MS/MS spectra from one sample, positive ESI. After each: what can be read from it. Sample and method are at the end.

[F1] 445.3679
strong (>30%): 445.3682 [precursor]
medium (5-30%): 105.0699 [C8H9+] 133.1035 145.1010 [C11H13+] 147.1160 [C11H15+] 237.1626 [C18H21+] 269.1874 287.2000 [C19H27O2+ (C10H22O lost)] 409.3469 [C29H45O+ (2 H2O lost)] 427.3581 [C29H47O2+ (H2O lost)]
Which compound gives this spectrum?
Ion formula C29H49O3+; adduct and structure open. Likely class: Steroids and steroid derivatives. (p = 0.98). RT = 9.2 min

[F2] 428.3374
strong (>30%): 368.3170 [C22H42NO3+ (C2H4O2 lost)]
medium (5-30%): 266.2845 [C18H36N+ (C6H10O5 lost)] 308.2951 [C20H38NO+ (C4H8O4 lost)] 326.3058 [C20H40NO2+ (C4H6O3 lost)] 369.3194
weak (<5%): 267.2858 284.2951 309.2960 370.3224 386.3246
Best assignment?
Likely formula C24H45NO5 ([M+H]+, ion C24H46NO5+). Likely class: Carboxylic acids and derivatives. (p = 0.99). RT = 8.7 min.
Chance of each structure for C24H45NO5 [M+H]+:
  41% [(2S,3R)-2-acetamido-3-acetyloxyoctadecyl] acetate, CCCCCCCCCCCCCCCC(OC(C)=O)C(COC(C)=O)NC(C)=O
  8% [2-acetamido-2-(acetyloxymethyl)heptadecyl] acetate, CCCCCCCCCCCCCCCC(COC(C)=O)(COC(C)=O)NC(C)=O
  6% CC(=O)NC(CCC(C)CCCC(C)CCCC(C)C)(COC(C)=O)COC(C)=O
  45% something else

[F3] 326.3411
strong (>30%): 284.2958 [C18H38NO+ (C3H6 lost)]
medium (5-30%): 267.2743 285.2950
Which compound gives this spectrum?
Ion formula C21H44NO+; adduct and structure open. (p = 0.96). RT = 10.2 min.
Chance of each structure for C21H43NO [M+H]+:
  18% N-propan-2-yloctadecanamide, CCCCCCCCCCCCCCCCCC(=O)NC(C)C
  5% 16-methyl-N-propan-2-ylheptadecanamide, CC(C)CCCCCCCCCCCCCCC(=O)NC(C)C
  77% something else

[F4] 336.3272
strong (>30%): 301.2904 [C22H37+ (H2O + NH3 lost)] 319.3002 [C22H39O+ (NH3 lost)] 336.3263 [precursor]
medium (5-30%): 109.1008 [C8H13+] 147.1165 [C11H15+ (C11H27NO lost)] 149.1323 [C11H17+ (C11H25NO lost)] 226.2170 [C14H28NO+ (C8H14 lost)] 254.2485 [C16H32NO+ (C6H10 lost)] 302.2915 320.3026
What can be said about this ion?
Ion formula probably C22H42NO+. (p = 0.81). RT = 9.3 min

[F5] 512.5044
strong (>30%): 242.2469 [C15H32NO+] 252.2688 [C17H34N+] 270.2787 [C17H36NO+] 494.4928 [C32H64NO2+ (H2O lost)] 495.4949 512.5045 [precursor]
medium (5-30%): 253.2689 264.2670 [C18H34N+] 509.5825 510.5617
Which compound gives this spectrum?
Likely formula C32H65NO3 ([M+H]+, ion C32H66NO3+). Likely class: Sphingolipids. (p = 0.96). RT = 11.8 min

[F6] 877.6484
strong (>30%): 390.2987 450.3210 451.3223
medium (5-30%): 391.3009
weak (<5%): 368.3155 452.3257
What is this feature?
Ion formula C48H90N2NaO10+; adduct and structure open. Likely class: Carboxylic acids and derivatives. (p = 0.99). RT = 8.7 min

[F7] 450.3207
strong (>30%): 450.3204 [precursor]
medium (5-30%): 390.2990
weak (<5%): 109.1006 266.2845 [C18H36N+ (C6H9NaO5 lost)] 267.2879 284.2918 308.2957 [C20H38NO+ (C4H7NaO4 lost)] 368.3142 391.2991 392.3020
Best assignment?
Likely formula C24H45NO5 ([M+Na]+, ion C24H45NNaO5+). Likely class: Carboxylic acids and derivatives. (p = 0.99). RT = 8.7 min.
Chance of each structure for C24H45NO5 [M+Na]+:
  48% [(2S,3R)-2-acetamido-3-acetyloxyoctadecyl] acetate, CCCCCCCCCCCCCCCC(OC(C)=O)C(COC(C)=O)NC(C)=O
  17% CC(=O)NC(CCC(C)CCCC(C)CCCC(C)C)(COC(C)=O)COC(C)=O
  35% something else

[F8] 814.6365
strong (>30%): 283.2610 [C18H35O2+] 814.6417 [precursor]
medium (5-30%): 147.0811 [C10H11O+] 165.0900 [C10H13O2+] 172.0968 [C8H14NO3+] 233.1868 277.2158 [C18H29O2+] 535.2623 811.5729 812.5776
Annotation?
Likely formula C46H84O10 ([M+NH4]+, ion C46H88NO10+). (p = 0.94). RT = 12.2 min.
Chance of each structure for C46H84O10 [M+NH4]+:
  45% CCCCCCCCCCCCCCCC(=O)OCCOCCOCCOCCOCCOCCOCCOCCOc1ccc(CCCCCCCC)cc1
  55% something else

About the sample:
Organism or sample type: Cyanobacteria
MS platform: maXis
Data set: Cyanobacteria Plate 32 33 34
Tags: cyanobacterial extracts
MassIVE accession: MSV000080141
